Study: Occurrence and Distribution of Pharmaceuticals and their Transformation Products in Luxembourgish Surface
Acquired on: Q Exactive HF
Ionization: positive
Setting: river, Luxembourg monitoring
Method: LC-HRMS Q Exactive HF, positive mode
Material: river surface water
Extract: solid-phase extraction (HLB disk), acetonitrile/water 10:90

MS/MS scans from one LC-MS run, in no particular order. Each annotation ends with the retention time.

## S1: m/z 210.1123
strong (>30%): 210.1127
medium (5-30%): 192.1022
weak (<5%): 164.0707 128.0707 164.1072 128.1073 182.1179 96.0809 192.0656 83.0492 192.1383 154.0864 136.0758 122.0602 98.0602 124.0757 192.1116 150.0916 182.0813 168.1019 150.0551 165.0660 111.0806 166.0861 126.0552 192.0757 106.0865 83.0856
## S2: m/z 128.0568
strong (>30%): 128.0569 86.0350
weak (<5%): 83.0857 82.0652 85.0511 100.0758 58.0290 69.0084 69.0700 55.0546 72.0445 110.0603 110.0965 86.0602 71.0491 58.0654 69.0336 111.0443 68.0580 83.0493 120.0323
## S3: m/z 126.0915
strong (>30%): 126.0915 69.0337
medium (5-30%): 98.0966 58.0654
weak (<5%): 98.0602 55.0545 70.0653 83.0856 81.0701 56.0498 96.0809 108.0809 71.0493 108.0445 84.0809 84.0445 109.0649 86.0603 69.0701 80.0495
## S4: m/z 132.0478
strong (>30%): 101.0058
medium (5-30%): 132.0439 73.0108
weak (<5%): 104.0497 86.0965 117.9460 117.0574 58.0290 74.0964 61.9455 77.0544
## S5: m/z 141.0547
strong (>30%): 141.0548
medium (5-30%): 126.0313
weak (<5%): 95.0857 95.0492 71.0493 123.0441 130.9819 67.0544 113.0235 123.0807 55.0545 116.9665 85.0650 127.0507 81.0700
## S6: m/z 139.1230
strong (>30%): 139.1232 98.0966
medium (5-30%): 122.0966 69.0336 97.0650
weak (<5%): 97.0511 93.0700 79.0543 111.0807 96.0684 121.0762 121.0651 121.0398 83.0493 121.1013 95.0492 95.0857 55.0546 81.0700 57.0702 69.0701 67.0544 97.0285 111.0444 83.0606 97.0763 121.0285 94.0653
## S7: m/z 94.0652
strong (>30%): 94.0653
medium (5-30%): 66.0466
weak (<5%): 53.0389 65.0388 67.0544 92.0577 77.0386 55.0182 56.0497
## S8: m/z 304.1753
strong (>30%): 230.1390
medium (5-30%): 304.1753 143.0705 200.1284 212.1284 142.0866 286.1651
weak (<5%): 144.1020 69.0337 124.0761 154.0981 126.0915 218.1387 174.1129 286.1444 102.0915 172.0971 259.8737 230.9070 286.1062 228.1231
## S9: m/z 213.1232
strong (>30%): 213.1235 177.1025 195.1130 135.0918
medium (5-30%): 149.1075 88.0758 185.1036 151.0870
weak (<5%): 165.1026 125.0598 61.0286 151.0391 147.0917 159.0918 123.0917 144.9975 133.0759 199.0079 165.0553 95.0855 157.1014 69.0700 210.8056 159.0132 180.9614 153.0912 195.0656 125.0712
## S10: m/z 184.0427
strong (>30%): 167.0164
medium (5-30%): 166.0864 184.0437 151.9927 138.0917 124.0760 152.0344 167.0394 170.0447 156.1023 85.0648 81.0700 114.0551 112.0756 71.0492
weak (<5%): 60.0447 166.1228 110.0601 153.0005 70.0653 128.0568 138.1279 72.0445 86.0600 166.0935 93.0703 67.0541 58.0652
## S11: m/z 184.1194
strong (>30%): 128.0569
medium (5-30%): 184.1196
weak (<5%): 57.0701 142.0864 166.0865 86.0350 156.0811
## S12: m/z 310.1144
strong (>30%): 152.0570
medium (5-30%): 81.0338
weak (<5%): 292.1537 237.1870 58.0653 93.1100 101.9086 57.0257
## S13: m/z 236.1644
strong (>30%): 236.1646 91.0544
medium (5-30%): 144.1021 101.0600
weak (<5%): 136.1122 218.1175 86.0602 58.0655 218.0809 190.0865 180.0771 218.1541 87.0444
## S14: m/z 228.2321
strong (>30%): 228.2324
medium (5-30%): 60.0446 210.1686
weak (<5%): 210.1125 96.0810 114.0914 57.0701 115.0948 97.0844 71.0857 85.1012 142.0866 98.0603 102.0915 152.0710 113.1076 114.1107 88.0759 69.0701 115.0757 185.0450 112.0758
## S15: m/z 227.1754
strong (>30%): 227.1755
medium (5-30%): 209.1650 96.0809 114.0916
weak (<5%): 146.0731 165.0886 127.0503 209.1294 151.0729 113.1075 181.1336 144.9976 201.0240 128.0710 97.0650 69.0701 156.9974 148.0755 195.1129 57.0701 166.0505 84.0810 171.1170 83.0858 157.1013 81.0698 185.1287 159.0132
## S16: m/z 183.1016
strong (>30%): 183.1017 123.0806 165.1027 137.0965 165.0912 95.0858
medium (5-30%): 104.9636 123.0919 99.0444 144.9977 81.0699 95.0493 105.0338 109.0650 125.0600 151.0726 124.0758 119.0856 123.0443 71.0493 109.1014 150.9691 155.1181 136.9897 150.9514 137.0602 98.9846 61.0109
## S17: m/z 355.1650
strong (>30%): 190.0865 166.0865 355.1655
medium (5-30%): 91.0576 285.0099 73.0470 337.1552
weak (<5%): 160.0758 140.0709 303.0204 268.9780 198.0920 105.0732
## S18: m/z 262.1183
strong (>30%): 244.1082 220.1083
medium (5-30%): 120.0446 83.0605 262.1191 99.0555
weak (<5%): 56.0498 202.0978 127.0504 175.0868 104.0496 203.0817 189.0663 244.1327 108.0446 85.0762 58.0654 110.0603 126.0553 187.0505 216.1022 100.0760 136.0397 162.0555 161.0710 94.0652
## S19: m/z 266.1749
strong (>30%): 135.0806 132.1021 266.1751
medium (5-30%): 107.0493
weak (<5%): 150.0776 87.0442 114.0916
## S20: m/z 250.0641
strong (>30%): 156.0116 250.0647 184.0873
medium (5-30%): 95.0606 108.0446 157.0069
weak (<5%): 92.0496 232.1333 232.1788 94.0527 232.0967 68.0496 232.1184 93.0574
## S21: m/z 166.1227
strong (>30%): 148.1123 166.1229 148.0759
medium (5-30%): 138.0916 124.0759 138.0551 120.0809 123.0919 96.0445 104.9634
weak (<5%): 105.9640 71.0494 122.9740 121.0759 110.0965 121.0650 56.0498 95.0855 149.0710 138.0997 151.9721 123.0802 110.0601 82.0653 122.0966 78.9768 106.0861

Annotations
S1 (210.1123): Composition C11H16NO3+; not identified further. It comes off at 9.1 min.
Peak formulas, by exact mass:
- 83.0492: C5H7O+
- 83.0856: C6H11+
- 96.0809: C6H10N+
- 98.0602: C5H8NO+
- 106.0865: C4H12NO2+
- 111.0806: C7H11O+
- 122.0602: C7H8NO+
- 124.0757: C7H10NO+
- 126.0552: C6H8NO2+
- 128.0707: C6H10NO2+
- 128.1073: C7H14NO+
- 136.0758: C8H10NO+
- 150.0551: C8H8NO2+
- 150.0916: C9H12NO+
- 154.0864: C8H12NO2+
- 164.0707: C9H10NO2+
- 164.1072: C10H14NO+
- 166.0861: C9H12NO2+
- 168.1019: C9H14NO2+
- 182.0813: C9H12NO3+
- 182.1179: C10H16NO2+
- 192.1022: C11H14NO2+
- 210.1127: C11H16NO3+ (precursor)
S2 (128.0568): Likely formula C3H5N5O ([M+H]+, ion C3H6N5O+). Likely class: Triazines. It comes off at 9.0 min.
Possible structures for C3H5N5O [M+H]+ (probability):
- Ammeline, Nc1nc(N)nc(O)n1: 0.42
- not listed: 0.58
Peak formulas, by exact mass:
- 69.0084: C2HN2O+
- 128.0569: C3H6N5O+ (precursor)
S3 (126.0915): Composition C7H12NO+; not identified further. It comes off at 9.7 min.
Peak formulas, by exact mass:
- 55.0545: C4H7+
- 58.0654: C3H8N+
- 69.0337: C4H5O+
- 70.0653: C4H8N+
- 83.0856: C6H11+
- 98.0602: C5H8NO+
- 98.0966: C6H12N+
- 126.0915: C7H12NO+ (precursor)
S4 (132.0478): Composition C5H10NOS+; not identified further. Confidence 1.00. It comes off at 9.6 min.
Peak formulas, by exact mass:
- 73.0108: C3H5S+
- 101.0058: C4H5OS+
S5 (141.0547): Likely formula C7H8O3 ([M+H]+, ion C7H9O3+). Confidence 1.00. It comes off at 9.7 min.
Possible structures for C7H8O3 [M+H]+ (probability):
- Ethyl maltol, CCc1occc(=O)c1O: 0.38
- 3-ethyl-5-hydroxypyran-4-one, CCc1cocc(O)c1=O: 0.09
- 2,6-dihydroxy-4-methylcyclohexa-2,5-dien-1-one, CC1C=C(O)C(=O)C(O)=C1: 0.05
- 3-Methoxycatechol, COc1cccc(O)c1O: 0.04
- not listed: 0.44
Peak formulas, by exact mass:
- 71.0493: C4H7O+
- 95.0492: C6H7O+
- 123.0441: C7H7O2+
- 126.0313: C6H6O3+•
- 141.0548: C7H9O3+ (precursor)
S6 (139.1230): Composition C8H15N2+; not identified further. Confidence 1.00. It comes off at 9.0 min.
Peak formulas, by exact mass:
- 93.0700: C7H9+
- 98.0966: C6H12N+
- 122.0966: C8H12N+
- 139.1232: C8H15N2+ (precursor)
S7 (94.0652): Composition C6H8N+; not identified further. Likely class: Benzene and substituted derivatives. Confidence 1.00. It comes off at 9.5 min.
Peak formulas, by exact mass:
- 53.0389: C4H5+
- 56.0497: C3H6N+
- 65.0388: C5H5+
- 67.0544: C5H7+
- 77.0386: C6H5+
- 94.0653: C6H8N+ (precursor)
S8 (304.1753): Likely formula C14H25NO6 ([M+H]+, ion C14H26NO6+). It comes off at 9.7 min.
Peak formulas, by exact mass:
- 142.0866: C7H12NO2+
- 143.0705: C7H11O3+
- 144.1020: C7H14NO2+
- 200.1284: C10H18NO3+
- 212.1284: C11H18NO3+
- 230.1390: C11H20NO4+
- 286.1651: C14H24NO5+
- 304.1753: C14H26NO6+ (precursor)
S9 (213.1232): Likely formula C10H16N2O3 ([M+H]+, ion C10H17N2O3+). It comes off at 9.1 min.
Possible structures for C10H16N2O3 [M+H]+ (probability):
- Cc1cnc(C)c(CC(O)C(O)CO)n1 (in silico): 0.08
- 4-(5,6-dimethylpyrazin-2-yl)butane-1,2,3-triol, Cc1ncc(CC(O)C(O)CO)nc1C: 0.07
- Cc1cnc(CC(O)C(O)CO)c(C)n1 (in silico): 0.04
- not listed: 0.81
Peak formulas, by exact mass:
- 61.0286: C2H5O2+
- 88.0758: C4H10NO+
- 125.0598: C7H9O2+
- 135.0918: C8H11N2+
- 147.0917: C9H11N2+
- 149.1075: C9H13N2+
- 151.0870: C8H11N2O+
- 159.0918: C10H11N2+
- 165.1026: C9H13N2O+
- 177.1025: C10H13N2O+
- 195.1130: C10H15N2O2+
- 213.1235: C10H17N2O3+ (precursor)
S10 (184.0427): Best ion formula, uncertain: C8H10NO2S+. Confidence 0.75. It comes off at 9.6 min.
Peak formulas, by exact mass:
- 60.0447: C2H6NO+
- 70.0653: C4H8N+
- 71.0492: C4H7O+
- 72.0445: C3H6NO+
- 81.0700: C6H9+
- 85.0648: C5H9O+
- 86.0600: C4H8NO+
- 110.0601: C6H8NO+
- 112.0756: C6H10NO+
- 114.0551: C5H8NO2+
- 124.0760: C7H10NO+
- 151.9927: C7H4O2S+•
- 153.0005: C7H5O2S+
- 167.0164: C8H7O2S+
- 184.0437: C8H10NO2S+ (precursor)
S11 (184.1194): Likely formula C7H13N5O ([M+H]+, ion C7H14N5O+). Likely class: Triazines. It comes off at 9.0 min.
Possible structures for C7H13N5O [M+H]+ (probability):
- Terbutylazine-desethyl-2-hydroxy, CC(C)(C)Nc1nc(N)nc(O)n1: 0.30
- not listed: 0.70
S12 (310.1144): Composition C12H16N5O5+; not identified further. Confidence 0.92. It comes off at 9.2 min.
Possible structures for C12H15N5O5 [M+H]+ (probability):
- 3'-o-acetyl-2'-deoxyguanosine, CC(=O)OC1CC(n2cnc3c(=O)[nH]c(N)nc32)OC1CO: 0.11
- C=CC1(O)C(O)C(CO)OC1n1cnc2c(=O)[nH]c(N)nc21: 0.04
- CC(=O)Nc1nc2c(ncn2C2CC(O)C(CO)O2)c(=O)[nH]1: 0.03
- not listed: 0.82
Peak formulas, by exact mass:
- 81.0338: C5H5O+
- 152.0570: C5H6N5O+
S13 (236.1644): Likely formula C14H22NO2 ([M]+, ion C14H22NO2+). It comes off at 9.3 min.
Possible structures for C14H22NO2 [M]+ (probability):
- C[N+](C)(CCCCC(=O)O)Cc1ccccc1 (in silico): 0.17
- not listed: 0.83
Peak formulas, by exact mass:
- 91.0544: C7H7+
- 101.0600: C5H9O2+
- 136.1122: C9H14N+
- 144.1021: C7H14NO2+
- 236.1646: C14H22NO2+ (precursor)
S14 (228.2321): Likely formula C14H29NO ([M+H]+, ion C14H30NO+). It comes off at 9.1 min.
Possible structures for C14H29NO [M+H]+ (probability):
- N-dodecylacetamide, CCCCCCCCCCCCNC(C)=O: 0.40
- not listed: 0.60
Peak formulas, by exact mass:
- 57.0701: C4H9+
- 60.0446: C2H6NO+
- 69.0701: C5H9+
- 71.0857: C5H11+
- 85.1012: C6H13+
- 88.0759: C4H10NO+
- 96.0810: C6H10N+
- 102.0915: C5H12NO+
- 114.0914: C6H12NO+
- 228.2324: C14H30NO+ (precursor)
S15 (227.1754): Composition C12H23N2O2+; not identified further. Confidence 0.99. It comes off at 9.2 min.
Peak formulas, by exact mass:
- 57.0701: C4H9+
- 69.0701: C5H9+
- 81.0698: C6H9+
- 83.0858: C6H11+
- 84.0810: C5H10N+
- 96.0809: C6H10N+
- 97.0650: C6H9O+
- 113.1075: C6H13N2+
- 114.0916: C6H12NO+
- 127.0503: C5H7N2O2+
- 128.0710: C6H10NO2+
- 181.1336: C10H17N2O+
- 185.1287: C9H17N2O2+
- 209.1650: C12H21N2O+
- 227.1755: C12H23N2O2+ (precursor)
S16 (183.1016): Composition C10H15O3+; not identified further. It comes off at 9.7 min.
Peak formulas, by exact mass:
- 71.0493: C4H7O+
- 81.0699: C6H9+
- 95.0493: C6H7O+
- 95.0858: C7H11+
- 99.0444: C5H7O2+
- 105.0338: C7H5O+
- 109.0650: C7H9O+
- 109.1014: C8H13+
- 119.0856: C9H11+
- 123.0443: C7H7O2+
- 123.0806: C8H11O+
- 125.0600: C7H9O2+
- 137.0602: C8H9O2+
- 137.0965: C9H13O+
- 165.0912: C10H13O2+
- 183.1017: C10H15O3+ (precursor)
S17 (355.1650): Likely formula C20H22N2O4 ([M+H]+, ion C20H23N2O4+). Confidence 0.88. It comes off at 9.3 min.
Possible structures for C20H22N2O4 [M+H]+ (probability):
- COc1ccc2c(c1)NC(=O)C21CCN2C(=O)C3=C(C)OCCC3CC21: 0.12
- not listed: 0.88
Peak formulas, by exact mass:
- 166.0865: C9H12NO2+
- 190.0865: C11H12NO2+
- 337.1552: C20H21N2O3+
- 355.1655: C20H23N2O4+ (precursor)
S18 (262.1183): Likely formula C13H15N3O3 ([M+H]+, ion C13H16N3O3+). Confidence 0.99. It comes off at 9.8 min.
Possible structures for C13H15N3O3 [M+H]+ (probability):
- CC(=O)Nc1c(C)n(C)n(-c2cccc(O)c2)c1=O (in silico): 0.12
- CC(=O)Nc1c(C)n(C)n(-c2ccccc2O)c1=O (in silico): 0.05
- not listed: 0.83
Peak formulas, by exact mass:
- 56.0498: C3H6N+
- 83.0605: C4H7N2+
- 99.0555: C4H7N2O+
- 120.0446: C7H6NO+
- 127.0504: C5H7N2O2+
- 175.0868: C10H11N2O+
- 202.0978: C11H12N3O+
- 220.1083: C11H14N3O2+
- 244.1082: C13H14N3O2+
- 262.1191: C13H16N3O3+ (precursor)
S19 (266.1749): Composition C15H24NO3+; not identified further. Confidence 1.00. It comes off at 9.0 min.
Peak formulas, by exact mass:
- 107.0493: C7H7O+
- 132.1021: C6H14NO2+
- 135.0806: C9H11O+
- 266.1751: C15H24NO3+ (precursor)
S20 (250.0641): Putatively Sulfapyridine (C11H11N3O2S, [M+H]+): Nc1ccc(S(=O)(=O)Nc2ccccn2)cc1. It comes off at 9.6 min.
Peak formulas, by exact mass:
- 92.0496: C6H6N+
- 95.0606: C5H7N2+
- 108.0446: C6H6NO+
- 156.0116: C6H6NO2S+
- 157.0069: C5H5N2O2S+
- 184.0873: C11H10N3+
- 250.0647: C11H12N3O2S+ (precursor)
S21 (166.1227): Composition C10H16NO+; not identified further. Confidence 1.00. It comes off at 9.4 min.
Peak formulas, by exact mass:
- 71.0494: C4H7O+
- 96.0445: C5H6NO+
- 120.0809: C8H10N+
- 124.0759: C7H10NO+
- 138.0916: C8H12NO+
- 148.1123: C10H14N+
- 166.1229: C10H16NO+ (precursor)
